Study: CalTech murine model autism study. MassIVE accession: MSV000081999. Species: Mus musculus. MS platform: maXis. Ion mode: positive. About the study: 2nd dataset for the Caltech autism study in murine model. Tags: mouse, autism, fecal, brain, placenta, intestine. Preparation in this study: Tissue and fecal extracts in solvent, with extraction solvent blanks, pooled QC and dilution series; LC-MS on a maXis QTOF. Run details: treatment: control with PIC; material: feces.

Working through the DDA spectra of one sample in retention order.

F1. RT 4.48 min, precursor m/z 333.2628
# Vs, >50%
279.2306 [C18H31O2+ loss of 3 H2O] / 297.2409 [C18H33O3+ loss of 2 H2O]
# S, 15-50%
261.2208 [C18H29O+ loss of H8O4] / 298.2441
# M, 4-15%
81.0683 / 121.0999 [C9H13+] / 123.1161 [C9H15+] / 133.0991 / 135.1141 / 149.0542 / 171.0981 / 243.2118 / 280.2300 / 315.2500 [C18H35O4+ loss of H2O]
C18H37O5+; most likely C18H36O5 as [M+H]+. No structure assigned. Likely class: Fatty Acyls.

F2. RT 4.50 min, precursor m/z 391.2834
# Vs, >50%
355.2623 [C24H35O2+ loss of 2 H2O] / 373.2706 [C24H37O3+ loss of H2O]
# S, 15-50%
147.1155 [C11H15+] / 207.1361 [C13H19O2+] / 356.2666 / 374.2757 / 391.2813 [C24H39O4+ precursor]
# M, 4-15%
107.0840 [C8H11+] / 133.1008 [C10H13+] / 145.1015 / 159.1146 / 161.1315 [C12H17+] / 261.1841 [C17H25O2+] / 337.2506 [C24H33O+ loss of 3 H2O]
Ion formula C24H39O4+; adduct and structure open. Likely class: Steroids and steroid derivatives.

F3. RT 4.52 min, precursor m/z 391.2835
# Vs, >50%
355.2614 [C24H35O2+ loss of 2 H2O] / 373.2726 [C24H37O3+ loss of H2O]
# S, 15-50%
374.2751
# M, 4-15%
119.0849 [C9H11+] / 133.1010 [C10H13+] / 147.1167 [C11H15+] / 159.1163 [C12H15+] / 161.1314 [C12H17+] / 207.1372 [C13H19O2+] / 231.1732 [C16H23O+] / 247.1680 [C16H23O2+] / 261.1836 [C17H25O2+] / 356.2674 / 391.2838 [C24H39O4+ precursor]
Ion formula C24H39O4+; adduct and structure open. Likely class: Steroids and steroid derivatives.

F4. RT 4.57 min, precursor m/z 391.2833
# Vs, >50%
355.2626 [C24H35O2+ loss of 2 H2O] / 373.2711 [C24H37O3+ loss of H2O] / 389.2677
# S, 15-50%
147.1154 [C11H15+] / 353.2470 / 371.2578 / 372.2661 / 374.2769
# M, 4-15%
161.1310 [C12H17+] / 245.1534 [C16H21O2+] / 247.1692 [C16H23O2+] / 343.2533 / 356.2639 / 389.1830
Ion formula C24H39O4+; adduct and structure open.

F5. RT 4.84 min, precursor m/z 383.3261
# Vs, >50%
365.3161 [C22H41N2O2+ loss of H2O]
# S, 15-50%
348.2892 [C22H38NO2+ loss of H2O + NH3] / 366.3159 / 383.3241 [C22H43N2O3+ precursor]
# M, 4-15%
349.2910
# W, <4%
330.2740
C22H43N2O3+; most likely C22H42N2O3 as [M+H]+. No structure assigned.

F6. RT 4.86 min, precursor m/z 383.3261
# Vs, >50%
365.3147 [C22H41N2O2+ loss of H2O]
# S, 15-50%
348.2892 [C22H38NO2+ loss of H2O + NH3] / 366.3191 / 383.3252 [C22H43N2O3+ precursor]
# W, <4%
349.2945 / 381.2951
C22H43N2O3+; most likely C22H42N2O3 as [M+H]+. No structure assigned.

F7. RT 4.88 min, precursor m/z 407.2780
# Vs, >50%
371.2571 [C24H35O3+ loss of 2 H2O] / 389.2684 [C24H37O4+ loss of H2O] / 407.2790 [C24H39O5+ precursor]
# S, 15-50%
213.1622 [C16H21+] / 325.2513 [C23H33O+ loss of CH6O4] / 353.2455 [C24H33O2+ loss of 3 H2O] / 372.2589 / 390.2728
# M, 4-15%
147.1162 [C11H15+] / 157.1018 / 171.1171 / 199.1463 [C15H19+] / 335.2378 / 354.2550 [C24H34O2+•]
Ion formula C24H39O5+; adduct and structure open. Likely class: Steroids and steroid derivatives.

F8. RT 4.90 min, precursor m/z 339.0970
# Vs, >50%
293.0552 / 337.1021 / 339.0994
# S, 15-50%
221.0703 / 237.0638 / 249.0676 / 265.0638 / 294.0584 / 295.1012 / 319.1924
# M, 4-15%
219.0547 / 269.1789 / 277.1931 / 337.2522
Not annotated.

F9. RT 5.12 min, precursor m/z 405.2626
# Vs, >50%
359.2566 [C23H35O3+ loss of CH2O2] / 369.2415 [C24H33O3+ loss of 2 H2O] / 387.2509 [C24H35O4+ loss of H2O] / 405.2636 [C24H37O5+ precursor]
# S, 15-50%
105.0691 [C8H9+] / 323.2362 [C23H31O+ loss of CH6O4] / 341.2458 [C23H33O2+ loss of CH2O2 + H2O] / 351.2332 / 355.2580 / 373.2735 / 388.2551
# M, 4-15%
93.0706 / 199.1474 [C15H19+] / 371.2630
Ion formula C24H37O5+; adduct and structure open. Likely class: Steroids and steroid derivatives.

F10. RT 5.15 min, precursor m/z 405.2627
# Vs, >50%
341.2446 [C23H33O2+ loss of CH2O2 + H2O] / 369.2405 [C24H33O3+ loss of 2 H2O] / 387.2520 [C24H35O4+ loss of H2O] / 405.2633 [C24H37O5+ precursor]
# S, 15-50%
105.0688 [C8H9+] / 121.1011 [C9H13+] / 173.1305 / 323.2361 [C23H31O+ loss of CH6O4] / 351.2333 / 355.2606 / 359.2522 / 371.2513 / 373.2735 / 388.2578
Ion formula C24H37O5+; adduct and structure open. Likely class: Steroids and steroid derivatives.

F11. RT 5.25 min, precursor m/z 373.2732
# Vs, >50%
355.2630 [C24H35O2+ loss of H2O] / 373.2719 [C24H37O3+ precursor]
# S, 15-50%
107.0844 [C8H11+] / 133.1016 / 145.1004 [C11H13+] / 147.1155 [C11H15+] / 159.1158 [C12H15+] / 356.2644 / 371.2547
# M, 4-15%
109.1010 [C8H13+] / 119.0813 / 213.1645 / 337.2606 / 353.2533
Ion formula C24H37O3+; adduct and structure open. Likely class: Steroids and steroid derivatives.

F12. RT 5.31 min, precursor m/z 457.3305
# Vs, >50%
439.3198 [C29H43O3+ loss of H2O] / 457.3301 [C29H45O4+ precursor]
# S, 15-50%
187.1490 / 421.3081 [C29H41O2+ loss of 2 H2O]
# M, 4-15%
119.0842 [C9H11+] / 147.1158 [C11H15+] / 161.1333 / 171.1168 [C13H15+] / 175.1488 / 201.1608 / 233.1524 [C15H21O2+] / 259.1680 [C17H23O2+] / 393.3154 / 440.3226
Ion formula C29H45O4+; adduct and structure open.

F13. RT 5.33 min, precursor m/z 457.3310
# Vs, >50%
457.3307 [C29H45O4+ precursor]
# S, 15-50%
439.3205 [C29H43O3+ loss of H2O]
# M, 4-15%
171.1154 [C13H15+] / 173.1327 / 175.1474 [C13H19+] / 187.1469 [C14H19+] / 189.1616 / 201.1625 [C15H21+] / 227.1785 [C17H23+] / 233.1530 [C15H21O2+] / 273.1837 [C18H25O2+] / 393.3156 / 421.3068 [C29H41O2+ loss of 2 H2O] / 440.3210
Ion formula C29H45O4+; adduct and structure open.

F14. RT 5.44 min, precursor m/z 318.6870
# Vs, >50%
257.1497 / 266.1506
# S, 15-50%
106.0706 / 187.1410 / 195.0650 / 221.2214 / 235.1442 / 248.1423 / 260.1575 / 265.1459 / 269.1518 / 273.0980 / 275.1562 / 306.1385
Unassigned.

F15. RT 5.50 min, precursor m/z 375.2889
# Vs, >50%
357.2771 [C24H37O2+ loss of H2O]
# S, 15-50%
149.1320 [C11H17+] / 339.2556 / 355.2619 / 358.2782 / 375.2866 [C24H39O3+ precursor]
# M, 4-15%
133.0999 [C10H13+] / 147.1136 / 161.1306 / 163.1451 / 201.1629 [C15H21+] / 249.1874 / 356.2384 / 373.2719
Ion formula C24H39O3+; adduct and structure open. Likely class: Steroids and steroid derivatives.

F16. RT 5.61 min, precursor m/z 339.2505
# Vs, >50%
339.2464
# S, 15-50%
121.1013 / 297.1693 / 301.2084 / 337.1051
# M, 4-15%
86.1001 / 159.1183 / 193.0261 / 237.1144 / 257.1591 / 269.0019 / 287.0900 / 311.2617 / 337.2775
No annotation.

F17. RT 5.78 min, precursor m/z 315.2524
# Vs, >50%
279.2308 [C18H31O2+ loss of 2 H2O]
# S, 15-50%
81.0697 [C6H9+] / 95.0849 [C7H11+] / 109.1006 [C8H13+] / 123.1169 [C9H15+] / 261.2202 [C18H29O+ loss of 3 H2O] / 280.2344 / 297.2415 [C18H33O3+ loss of H2O]
# M, 4-15%
135.1165 [C10H15+] / 137.1319 [C10H17+] / 161.1318 [C12H17+] / 173.1161 / 243.2104 [C18H27+ loss of H8O4] / 298.2461
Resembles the [M+H]+ spectrum of FA 18:2;O (m/z 297.2424); the precursor differs by +H2O. That gives C18H35O4+. The formula is firmer than the structure.

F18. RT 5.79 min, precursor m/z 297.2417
# Vs, >50%
279.2302 [C18H31O2+ loss of H2O] / 297.2411 [C18H33O3+ precursor]
# S, 15-50%
81.0689 [C6H9+] / 95.0854 [C7H11+] / 109.1007 [C8H13+] / 123.1157 [C9H15+] / 261.2212 [C18H29O+ loss of 2 H2O] / 280.2321
# M, 4-15%
121.1016 / 133.1009 [C10H13+] / 135.1169 [C10H15+] / 145.1036 / 147.1182 / 223.1674 [C14H23O2+ loss of C4H10O]
Ion formula C18H33O3+; adduct and structure open. May be an in-source fragment. Co-elutes with F17, which gives this ion as a fragment: possibly formed in the source.

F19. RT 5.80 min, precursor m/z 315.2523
# Vs, >50%
279.2307 [C18H31O2+ loss of 2 H2O]
# S, 15-50%
81.0697 [C6H9+] / 95.0850 [C7H11+] / 109.1004 [C8H13+] / 123.1164 [C9H15+] / 261.2211 [C18H29O+ loss of 3 H2O] / 280.2342 / 297.2420 [C18H33O3+ loss of H2O]
# M, 4-15%
121.1010 [C9H13+] / 137.1325 [C10H17+] / 173.1167 / 243.2100 [C18H27+ loss of H8O4] / 298.2439 / 315.2534 [C18H35O4+ precursor]
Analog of FA 18:2;O; mass difference +18.0106, +H2O. Ion formula C18H35O4+. The scaffold is a hypothesis.

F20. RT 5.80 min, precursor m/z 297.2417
# Vs, >50%
279.2312 [C18H31O2+ loss of H2O] / 297.2412 [C18H33O3+ precursor]
# S, 15-50%
81.0694 [C6H9+] / 95.0854 [C7H11+] / 109.0992 / 135.1172 / 261.2210 [C18H29O+ loss of 2 H2O] / 280.2347
# M, 4-15%
83.0855 [C6H11+] / 93.0687 [C7H9+] / 121.0998 [C9H13+] / 123.1138 / 137.1311 [C10H17+] / 243.2112
Ion formula C18H33O3+; adduct and structure open. May be an in-source fragment.

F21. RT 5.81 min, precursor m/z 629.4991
# Vs, >50%
279.2314 [C18H31O2+] / 297.2409 [C18H33O3+] / 611.4880 [C36H67O7+ loss of H2O]
# S, 15-50%
261.2202 [C18H29O+] / 280.2346 / 315.2525 [C18H35O4+] / 612.4892
# M, 4-15%
95.0854 [C7H11+] / 123.1158 [C9H15+] / 135.1164 [C10H15+] / 137.1317 [C10H17+] / 298.2408 / 593.4788 / 629.5016 [C36H69O8+ precursor]
Ion formula C36H69O8+; adduct and structure open.

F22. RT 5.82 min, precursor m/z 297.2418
# Vs, >50%
279.2311 [C18H31O2+ loss of H2O] / 297.2414 [C18H33O3+ precursor]
# S, 15-50%
81.0699 [C6H9+] / 95.0850 [C7H11+] / 109.1000 [C8H13+] / 123.1171 [C9H15+] / 137.1317 [C10H17+] / 261.2202 [C18H29O+ loss of 2 H2O] / 280.2345
# M, 4-15%
83.0852 [C6H11+] / 121.0989 / 161.1326 [C12H17+] / 179.1424 [C12H19O+] / 243.2074
Ion formula C18H33O3+; adduct and structure open. May be an in-source fragment.

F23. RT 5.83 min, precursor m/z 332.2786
# Vs, >50%
279.2314 [C18H31O2+ loss of 2 H2O + NH3] / 297.2399 [C18H33O3+ loss of H2O + NH3]
# S, 15-50%
81.0686 [C6H9+] / 95.0857 [C7H11+] / 109.1000 [C8H13+] / 123.1156 [C9H15+] / 261.2184 / 280.2339
# M, 4-15%
121.1011 [C9H13+] / 135.1139 / 137.1303 / 155.1038 / 173.1160 [C9H17O3+] / 298.2431
C18H38NO4+; most likely C18H34O4 as [M+NH4]+. No structure assigned.

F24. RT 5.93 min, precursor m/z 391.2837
# Vs, >50%
355.2621 [C24H35O2+ loss of 2 H2O] / 373.2729 [C24H37O3+ loss of H2O]
# S, 15-50%
309.2568 [C23H33+ loss of CH6O4] / 337.2533 / 374.2750 / 391.2849 [C24H39O4+ precursor]
# M, 4-15%
145.0998 [C11H13+] / 149.1310 [C11H17+] / 199.1473 [C15H19+] / 201.1637 [C15H21+] / 213.1635 [C16H21+] / 215.1790 [C16H23+] / 310.2612 / 356.2679
[M+H]+ of 12-Ketolithocholic acid (C24H38O4); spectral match. CC(CCC(=O)O)C1CCC2C3CCC4CC(O)CCC4(C)C3CC(=O)C12C. (Lipids and lipid-like molecules > Steroids and steroid derivatives)

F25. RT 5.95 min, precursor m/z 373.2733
# Vs, >50%
309.2549 [C23H33+ loss of CH2O2 + H2O] / 355.2618 [C24H35O2+ loss of H2O] / 373.2729 [C24H37O3+ precursor]
# S, 15-50%
145.1027 / 310.2576 / 337.2572 / 356.2750 / 357.2816
# M, 4-15%
131.0866 / 183.1149 [C14H15+] / 185.1310 [C14H17+] / 215.1668 / 229.1576 [C16H21O+] / 319.2419 [C24H31+ loss of 3 H2O]
Ion formula C24H37O3+; adduct and structure open. Likely class: Steroids and steroid derivatives.

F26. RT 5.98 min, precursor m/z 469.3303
# Vs, >50%
469.3293 [C30H45O4+ precursor]
# S, 15-50%
173.1312 [C13H17+] / 191.1787 [C14H23+] / 203.1794 [C15H23+]
# M, 4-15%
95.0855 [C7H11+] / 119.0845 [C9H11+] / 135.1155 [C10H15+] / 147.1171 / 187.1476 [C14H19+] / 205.1940 [C15H25+] / 217.1932 [C16H25+] / 219.1393 / 233.1514 [C15H21O2+] / 265.1448
Ion formula C30H45O4+; adduct and structure open. Likely class: Prenol lipids.

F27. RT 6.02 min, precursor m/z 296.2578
# Vs, >50%
278.2473 [C18H32NO+ loss of H2O]
# S, 15-50%
279.2555 / 280.2487 / 296.2602 [C18H34NO2+ precursor]
# M, 4-15%
93.0625 / 112.0577 / 121.1038 / 166.1609 / 190.1718 / 226.1036 / 238.0729 / 250.2541 / 275.1362 / 277.2114
Ion formula C18H34NO2+; adduct and structure open.

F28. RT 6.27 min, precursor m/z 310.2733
# Vs, >50%
292.2614 [C19H34NO+ loss of H2O]
# S, 15-50%
81.0694 [C6H9+] / 179.1781 [C13H23+] / 310.2725 [C19H36NO2+ precursor]
# M, 4-15%
95.0846 [C7H11+] / 97.1007 [C7H13+] / 107.0834 / 123.1180 / 203.1794 / 219.2087 [C16H27+ loss of C3H9NO2] / 257.2290 / 274.2543 / 275.2381 / 293.2675
Ion formula C19H36NO2+; adduct and structure open.

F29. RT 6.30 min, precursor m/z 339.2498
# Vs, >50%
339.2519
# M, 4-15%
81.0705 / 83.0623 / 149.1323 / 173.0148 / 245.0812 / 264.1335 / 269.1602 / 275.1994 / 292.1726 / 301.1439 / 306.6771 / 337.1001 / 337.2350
No annotation.

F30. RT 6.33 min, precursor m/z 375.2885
# Vs, >50%
357.2768 [C24H37O2+ loss of H2O]
# S, 15-50%
161.1310 [C12H17+]
# M, 4-15%
95.0846 [C7H11+] / 109.1001 [C8H13+] / 147.1157 [C11H15+] / 163.1443 / 203.1771 / 275.1971 / 339.2699 / 355.2616 / 356.2619 / 358.2894 / 359.2805 / 373.1680
Ion formula C24H39O3+; adduct and structure open.

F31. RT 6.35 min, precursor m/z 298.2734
# Vs, >50%
280.2625 [C18H34NO+ loss of H2O]
# S, 15-50%
250.2564 / 281.2667 / 282.2770 / 298.2708 [C18H36NO2+ precursor]
# M, 4-15%
81.0680 / 93.0700 [C7H9+] / 95.0792 / 109.1010 [C8H13+] / 121.0981 / 123.1183 / 133.0977 / 260.1206 / 296.2361
Ion formula C18H36NO2+; adduct and structure open.

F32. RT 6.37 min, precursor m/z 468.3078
# Vs, >50%
184.0722 [C5H15NO4P+] / 468.3073 [C22H47NO7P+ precursor]
# S, 15-50%
104.1060 [C5H14NO+]
# M, 4-15%
125.0001 [C2H6O4P+] / 271.2238 / 285.2439 / 391.2188 / 450.2952 [C22H45NO6P+ loss of H2O]
# W, <4%
157.1023 / 185.0738 / 185.1304 / 258.1114 / 427.3203 / 466.3284
LPC 14:0, C22H46NO7P, [M+H]+; lysophosphatidylcholine by its class-specific fragments.

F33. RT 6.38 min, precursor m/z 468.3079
# Vs, >50%
468.3073 [C22H47NO7P+ precursor]
# S, 15-50%
184.0720 [C5H15NO4P+]
# M, 4-15%
104.1067 [C5H14NO+] / 124.9994 [C2H6O4P+] / 450.2890
# W, <4%
86.0972 / 144.0997 / 185.0764 / 285.2452 / 289.2382 / 451.3035 / 453.2884 / 455.3132 / 466.3568
LPC 14:0, C22H46NO7P, [M+H]+; lysophosphatidylcholine by its class-specific fragments. Branching and the place of the chain on the backbone are not determined.
